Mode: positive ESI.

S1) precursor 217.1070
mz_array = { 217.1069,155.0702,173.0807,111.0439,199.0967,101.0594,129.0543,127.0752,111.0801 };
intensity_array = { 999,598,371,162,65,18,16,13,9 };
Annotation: Best formula C10H16O5 as [M+H]+; not identified further. RT 172 s.
Peaks:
  m/z 217.1069 precursor
  m/z 199.0967 C10H15O4+ loss of H2O
  m/z 173.0807 C8H13O4+ loss of C2H4O
  m/z 155.0702 C8H11O3+ loss of C2H6O2
  m/z 111.0439 C6H7O2+

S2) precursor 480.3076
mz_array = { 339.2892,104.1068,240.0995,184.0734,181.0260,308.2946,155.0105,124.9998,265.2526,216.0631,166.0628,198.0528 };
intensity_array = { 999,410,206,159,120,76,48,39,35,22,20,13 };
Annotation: Composition C23H47NO7P+; not identified further. Likely class: Glycerophospholipids. Estimated probability 1.00. RT 475 s.
Peaks:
  m/z 339.2892 C21H39O3+
  m/z 308.2946 C20H38NO+
  m/z 240.0995 C8H19NO5P+
  m/z 184.0734 C5H15NO4P+
  m/z 181.0260 C5H10O5P+
  m/z 155.0105 C3H8O5P+
  m/z 104.1068 C5H14NO+

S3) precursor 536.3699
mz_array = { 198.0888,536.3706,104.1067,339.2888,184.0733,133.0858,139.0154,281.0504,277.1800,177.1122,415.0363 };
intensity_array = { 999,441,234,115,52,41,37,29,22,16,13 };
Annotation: Composition C27H55NO7P+; not identified further. Estimated probability 0.99. RT 528 s.
Peaks:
  m/z 536.3706 precursor
  m/z 339.2888 C21H39O3+
  m/z 198.0888 C6H17NO4P+
  m/z 184.0733 C5H15NO4P+
  m/z 104.1067 C5H14NO+
Possible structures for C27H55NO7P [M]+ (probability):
  CCCCCCCCC=CCCCCCCCC(=O)OCC(O)COP(=O)(OC)OCC[N+](C)(C)C, p=47%
  CCCCCCCCC=CCCCCCCCC(=O)OC(CO)COP(=O)(OC)OCC[N+](C)(C)C (in silico), p=5%
  something else, p=48%

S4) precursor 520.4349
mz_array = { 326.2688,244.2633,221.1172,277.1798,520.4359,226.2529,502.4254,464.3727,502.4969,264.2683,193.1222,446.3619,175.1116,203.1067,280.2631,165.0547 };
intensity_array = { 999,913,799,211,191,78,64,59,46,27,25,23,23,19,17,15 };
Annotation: Formula only (level 4): ion C32H58NO4+; adduct uncertain. RT 676 s.
Peaks:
  m/z 520.4359 precursor
  m/z 502.4254 C32H56NO3+ loss of H2O
  m/z 464.3727 C28H50NO4+ loss of C4H8
  m/z 326.2688 C19H36NO3+
  m/z 277.1798 C17H25O3+
  m/z 244.2633 C15H34NO+
  m/z 226.2529 C15H32N+
  m/z 221.1172 C13H17O3+

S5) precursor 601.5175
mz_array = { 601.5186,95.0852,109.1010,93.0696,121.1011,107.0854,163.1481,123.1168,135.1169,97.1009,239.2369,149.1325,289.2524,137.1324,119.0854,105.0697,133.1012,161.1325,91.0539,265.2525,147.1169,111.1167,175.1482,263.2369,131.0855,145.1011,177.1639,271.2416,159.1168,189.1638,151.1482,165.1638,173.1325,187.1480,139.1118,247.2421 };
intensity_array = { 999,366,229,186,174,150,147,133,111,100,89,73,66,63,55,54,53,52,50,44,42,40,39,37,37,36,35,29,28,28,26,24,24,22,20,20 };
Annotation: C39H69O4+; most likely C39H70O5 as [M+H-H2O]+. No structure assigned. Likely class: Glycerolipids. Estimated probability 0.96. RT 938 s.
Peaks:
  m/z 601.5186 precursor
  m/z 289.2524 C20H33O+
  m/z 271.2416 C20H31+
  m/z 265.2525 C18H33O+
  m/z 263.2369 C18H31O+
  m/z 247.2421 C18H31+
  m/z 239.2369 C16H31O+
  m/z 189.1638 C14H21+
  m/z 187.1480 C14H19+
  m/z 177.1639 C13H21+
  m/z 175.1482 C13H19+
  m/z 173.1325 C13H17+
  m/z 165.1638 C12H21+
  m/z 163.1481 C12H19+
  m/z 161.1325 C12H17+
  m/z 159.1168 C12H15+
  m/z 151.1482 C11H19+
  m/z 149.1325 C11H17+
  m/z 147.1169 C11H15+
  m/z 145.1011 C11H13+
  m/z 139.1118 C9H15O+
  m/z 137.1324 C10H17+
  m/z 135.1169 C10H15+
  m/z 133.1012 C10H13+
  m/z 131.0855 C10H11+
  m/z 123.1168 C9H15+
  m/z 121.1011 C9H13+
  m/z 119.0854 C9H11+
  m/z 111.1167 C8H15+
  m/z 109.1010 C8H13+
  m/z 107.0854 C8H11+
  m/z 105.0697 C8H9+
  m/z 97.1009 C7H13+
  m/z 95.0852 C7H11+
  m/z 93.0696 C7H9+
  m/z 91.0539 C7H7+

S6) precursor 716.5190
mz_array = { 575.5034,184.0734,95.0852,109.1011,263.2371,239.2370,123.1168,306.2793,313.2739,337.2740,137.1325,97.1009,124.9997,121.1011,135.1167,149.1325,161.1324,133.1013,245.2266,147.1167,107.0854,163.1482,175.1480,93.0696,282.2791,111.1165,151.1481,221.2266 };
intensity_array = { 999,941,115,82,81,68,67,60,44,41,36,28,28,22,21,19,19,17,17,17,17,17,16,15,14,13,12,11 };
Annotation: Composition C39H75NO8P+; not identified further. Estimated probability 1.00. RT 1158 s.
Peaks:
  m/z 575.5034 C37H67O4+
  m/z 337.2740 C21H37O3+
  m/z 313.2739 C19H37O3+
  m/z 306.2793 C20H36NO+
  m/z 263.2371 C18H31O+
  m/z 239.2370 C16H31O+
  m/z 184.0734 C5H15NO4P+
  m/z 123.1168 C9H15+
  m/z 109.1011 C8H13+
  m/z 95.0852 C7H11+

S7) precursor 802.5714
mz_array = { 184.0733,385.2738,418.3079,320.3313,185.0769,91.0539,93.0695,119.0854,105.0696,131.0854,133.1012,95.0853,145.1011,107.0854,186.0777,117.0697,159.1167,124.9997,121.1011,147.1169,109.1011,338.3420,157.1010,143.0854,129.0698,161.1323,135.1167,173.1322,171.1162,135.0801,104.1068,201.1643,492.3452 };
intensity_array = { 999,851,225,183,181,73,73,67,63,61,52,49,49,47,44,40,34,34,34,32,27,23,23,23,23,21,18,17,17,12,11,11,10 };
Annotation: Composition C47H81NO7P+; not identified further. Likely class: Glycerophospholipids. Estimated probability 0.96. RT 1279 s.
Peaks:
  m/z 418.3079 C22H45NO4P+
  m/z 385.2738 C25H37O3+
  m/z 320.3313 C22H42N+
  m/z 184.0733 C5H15NO4P+
  m/z 145.1011 C11H13+
  m/z 133.1012 C10H13+
  m/z 131.0854 C10H11+
  m/z 119.0854 C9H11+
  m/z 117.0697 C9H9+
  m/z 107.0854 C8H11+
  m/z 105.0696 C8H9+
  m/z 95.0853 C7H11+
  m/z 93.0695 C7H9+
  m/z 91.0539 C7H7+

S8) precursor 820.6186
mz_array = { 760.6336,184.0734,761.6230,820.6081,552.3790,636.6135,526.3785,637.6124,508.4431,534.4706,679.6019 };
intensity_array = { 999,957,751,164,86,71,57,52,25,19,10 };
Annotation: Lipid: PC O-40:6 (C48H86NO7P, [M+H]+). RT 1280 s.
Peaks:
  m/z 761.6230 C47H86O5P+ loss of CHNO2
  m/z 637.6124 C41H81O4+
  m/z 552.3790 C31H55NO5P+
  m/z 184.0734 C5H15NO4P+

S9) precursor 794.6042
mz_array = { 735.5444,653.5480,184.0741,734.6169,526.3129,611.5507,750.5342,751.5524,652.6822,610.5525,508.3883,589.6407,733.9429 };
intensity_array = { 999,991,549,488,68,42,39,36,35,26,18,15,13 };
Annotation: Level 3: PC O-38:5 | C46H84NO7P | [M+H]+. Sum composition; the individual chains are not resolved. RT 1285 s.
Peaks:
  m/z 611.5507 C38H76O3P+
  m/z 184.0741 C5H15NO4P+

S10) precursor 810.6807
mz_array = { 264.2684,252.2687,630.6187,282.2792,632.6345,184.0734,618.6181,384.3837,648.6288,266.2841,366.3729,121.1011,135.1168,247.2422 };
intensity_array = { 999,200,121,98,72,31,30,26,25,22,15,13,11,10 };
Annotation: Lipid: HexCer 18:1;O2/24:1 (C48H91NO8, [M+H]+). Double-bond positions are not determined. RT 1442 s.
Peaks:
  m/z 632.6345 C42H82NO2+
  m/z 630.6187 C42H80NO2+
  m/z 282.2792 C18H36NO+
  m/z 264.2684 C18H34N+
  m/z 252.2687 C17H34N+

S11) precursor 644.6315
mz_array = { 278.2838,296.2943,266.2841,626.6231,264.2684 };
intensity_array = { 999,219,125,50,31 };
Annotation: Composition C43H82NO2+; not identified further. Likely class: Sphingolipids. Estimated probability 1.00. RT 1471 s.
Peaks:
  m/z 626.6231 C43H80NO+ loss of H2O
  m/z 296.2943 C19H38NO+
  m/z 278.2838 C19H36N+
  m/z 266.2841 C18H36N+

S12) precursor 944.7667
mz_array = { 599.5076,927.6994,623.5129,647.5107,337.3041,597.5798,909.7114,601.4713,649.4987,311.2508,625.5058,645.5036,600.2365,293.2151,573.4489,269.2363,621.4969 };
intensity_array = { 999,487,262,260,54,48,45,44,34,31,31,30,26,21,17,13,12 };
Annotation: Composition C61H102NO6+; not identified further. Estimated probability 0.92. RT 1579 s.
Peaks:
  m/z 647.5107 C39H69NO6+•
  m/z 623.5129 C37H69NO6+•
  m/z 599.5076 C42H65NO+•
  m/z 597.5798 C38H77O4+

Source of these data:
Species: Homo sapiens
Sample metadata: material: plasma; method: LC-MS positive mode, Orbitrap Velos, CSH column; extract: modified Folch chloroform/methanol
Dataset: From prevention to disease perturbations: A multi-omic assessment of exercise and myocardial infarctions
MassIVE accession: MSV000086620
